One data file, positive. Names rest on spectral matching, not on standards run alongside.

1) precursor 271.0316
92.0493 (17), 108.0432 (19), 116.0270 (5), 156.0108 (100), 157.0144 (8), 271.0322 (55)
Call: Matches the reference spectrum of sulfamethizole. Formula C9H10N4O2S2, ion [M+H]+, structure c1(NS(=O)(=O)c2ccc(N)cc2)nnc(C)s1. RT 146 s.
Assigned peaks: 271.0322: precursor; 156.0108: C6H6NO2S+ from *S(=O)(=O)c1ccc(N)cc1; 116.0270: C3H6N3S+ loss of C6H5NO2S; 108.0432: C4H4N4+•; 92.0493: C6H6N+ from *c1ccc(N)cc1

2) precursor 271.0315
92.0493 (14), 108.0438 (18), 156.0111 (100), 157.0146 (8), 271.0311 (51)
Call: Putatively sulfamethizole (C9H10N4O2S2, [M+H]+): c1cc(S(=O)(=O)Nc2nnc(C)s2)ccc1N. RT 148 s.
Assigned peaks: 271.0311: precursor; 156.0111: C6H6NO2S+ from *S(=O)(=O)c1ccc(N)cc1; 108.0438: C6H6NO+ loss of C3H5N3OS2; 92.0493: C6H6N+ from *c1ccc(N)cc1

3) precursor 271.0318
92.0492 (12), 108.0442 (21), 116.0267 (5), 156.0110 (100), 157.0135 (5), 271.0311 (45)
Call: C9H10N4O2S2, seen as [M+H]+. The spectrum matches sulfamethizole, c1cc(S(=O)(=O)Nc2nnc(C)s2)ccc1N (MSI level 2). Stereochemistry is not determined. RT 148 s.
Assigned peaks: 271.0311: precursor; 156.0110: C6H6NO2S+ from *S(=O)(=O)c1ccc(N)cc1; 116.0267: C3H6N3S+ loss of C6H5NO2S; 108.0442: C6H6NO+ loss of C3H5N3OS2; 92.0492: C6H6N+ from *c1ccc(N)cc1

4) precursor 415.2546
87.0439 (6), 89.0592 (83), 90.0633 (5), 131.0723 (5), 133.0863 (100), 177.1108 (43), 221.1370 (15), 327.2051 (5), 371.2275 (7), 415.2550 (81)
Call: C18H38O10, seen as [M+H]+. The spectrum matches Nonaethylene glycol, OCCOCCOCCOCCOCCOCCOCCOCCOCCO (MSI level 2). RT 154 s.
Assigned peaks: 415.2550: precursor; 371.2275: C16H35O9+ loss of C2H4O; 133.0863: C6H13O3+ from *CCOCCOCCO; 89.0592: C4H9O2+ from *CCOCCO; 87.0439: C4H7O2+

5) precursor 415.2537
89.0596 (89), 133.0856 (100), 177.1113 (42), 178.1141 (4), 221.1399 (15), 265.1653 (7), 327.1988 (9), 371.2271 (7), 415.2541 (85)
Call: [M+H]+, C18H38O10, OCCOCCOCCOCCOCCOCCOCCOCCOCCO, Nonaethylene glycol [level 2] A positional isomer or stereoisomer could give the same spectrum. RT 155 s.
Assigned peaks: 415.2541: precursor; 371.2271: C16H35O9+ loss of C2H4O; 265.1653: C12H25O6+ from *CCOCCOCCOCCOCCOCCO; 177.1113: C8H17O4+ from *CCOCCOCCOCCO; 133.0856: C6H13O3+ from *CCOCCOCCO; 89.0596: C4H9O2+ from *CCOCCO

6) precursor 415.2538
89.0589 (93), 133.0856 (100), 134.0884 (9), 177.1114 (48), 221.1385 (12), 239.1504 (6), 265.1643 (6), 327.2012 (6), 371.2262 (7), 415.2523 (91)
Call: Neutral formula C18H38O10 ([M+H]+); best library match Nonaethylene glycol, SMILES OCCOCCOCCOCCOCCOCCOCCOCCOCCO. RT 155 s.
Assigned peaks: 415.2523: precursor; 371.2262: C16H35O9+ loss of C2H4O; 327.2012: C14H31O8+ from *OCCOCCOCCOCCOCCOCCOCCO; 265.1643: C12H25O6+ from *CCOCCOCCOCCOCCOCCO; 221.1385: C10H21O5+ from *CCOCCOCCOCCOCCO; 177.1114: C8H17O4+ from *CCOCCOCCOCCO; 133.0856: C6H13O3+ from *CCOCCOCCO; 89.0589: C4H9O2+ from *CCOCCO

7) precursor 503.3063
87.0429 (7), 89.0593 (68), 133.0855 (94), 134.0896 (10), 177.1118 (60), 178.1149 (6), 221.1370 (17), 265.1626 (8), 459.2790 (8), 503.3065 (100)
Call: Level 2: undecaethylene glycol | C22H46O12 | [M+H]+ | O(CCOCCOCCOCCOCCO)CCOCCOCCOCCOCCOCCO. RT 167 s.
Assigned peaks: 503.3065: precursor; 177.1118: C8H17O4+ from *CCOCCOCCOCCO; 133.0855: C6H13O3+ from *CCOCCOCCO; 89.0593: C4H9O2+ from *CCOCCO

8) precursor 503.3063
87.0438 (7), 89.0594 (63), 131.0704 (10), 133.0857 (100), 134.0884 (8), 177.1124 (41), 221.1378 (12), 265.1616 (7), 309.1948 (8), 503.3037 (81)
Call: Tentative: undecaethylene glycol (C22H46O12, [M+H]+), OCCOCCOCCOCCOCCOCCOCCOCCOCCOCCOCCO, or a close isomer. RT 168 s.
Assigned peaks: 503.3037: precursor; 221.1378: C10H21O5+; 177.1124: C8H17O4+; 133.0857: C6H13O3+; 131.0704: C6H11O3+; 89.0594: C4H9O2+; 87.0438: C4H7O2+

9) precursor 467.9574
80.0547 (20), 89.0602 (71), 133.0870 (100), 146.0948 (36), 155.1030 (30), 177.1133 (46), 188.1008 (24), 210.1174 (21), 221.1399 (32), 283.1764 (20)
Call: Unassigned. RT 223 s.

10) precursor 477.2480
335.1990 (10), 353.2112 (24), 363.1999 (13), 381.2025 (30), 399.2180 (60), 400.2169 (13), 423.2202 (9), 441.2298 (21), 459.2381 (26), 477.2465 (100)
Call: The ion is C26H37O8+. (p = 0.95). RT 228 s.
Assigned peaks: 477.2465: precursor; 459.2381: C26H35O7+ loss of H2O; 399.2180: C24H31O5+ loss of C2H6O3; 363.1999: C17H31O8+ loss of C9H6; 353.2112: C23H29O3+ loss of C3H8O5

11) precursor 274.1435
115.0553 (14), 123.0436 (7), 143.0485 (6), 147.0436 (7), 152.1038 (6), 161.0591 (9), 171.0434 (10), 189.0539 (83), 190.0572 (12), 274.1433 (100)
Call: The ion is C16H20NO3+. (p = 1.00). RT 229 s.
Assigned peaks: 274.1433: precursor; 189.0539: C11H9O3+ loss of C5H11N; 171.0434: C11H7O2+ loss of C5H13NO; 161.0591: C10H9O2+ loss of C6H11NO; 147.0436: C9H7O2+ loss of C7H13NO; 143.0485: C10H7O+ loss of C6H13NO2; 123.0436: C7H7O2+ loss of C9H13NO

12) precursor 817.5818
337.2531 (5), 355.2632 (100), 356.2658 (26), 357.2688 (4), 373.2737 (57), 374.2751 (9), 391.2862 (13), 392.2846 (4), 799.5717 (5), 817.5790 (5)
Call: The ion is C48H81O10+. (p = 1.00). RT 241 s.
Assigned peaks: 817.5790: precursor; 799.5717: C48H79O9+ loss of H2O; 373.2737: C24H37O3+; 355.2632: C24H35O2+; 337.2531: C24H33O+
Structure candidates for C24H40O5 [2M+H]+, most likely first: cholic acid, CC(CCC(=O)O)C1CCC2C3C(O)CC4CC(O)CCC4(C)C3CC(O)C12C: 0.30; not listed: 0.70

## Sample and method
Source: Homo sapiens
Acquired on: maXis impact HD
Preparation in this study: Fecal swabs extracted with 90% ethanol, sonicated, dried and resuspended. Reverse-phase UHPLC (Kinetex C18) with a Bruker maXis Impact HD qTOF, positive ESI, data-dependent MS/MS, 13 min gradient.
Material: stool (fecal swab)
Extract: 90% ethanol-water
Method: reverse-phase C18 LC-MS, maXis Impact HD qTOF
Dataset: American Gut Phase 1 - Metabolomics
MassIVE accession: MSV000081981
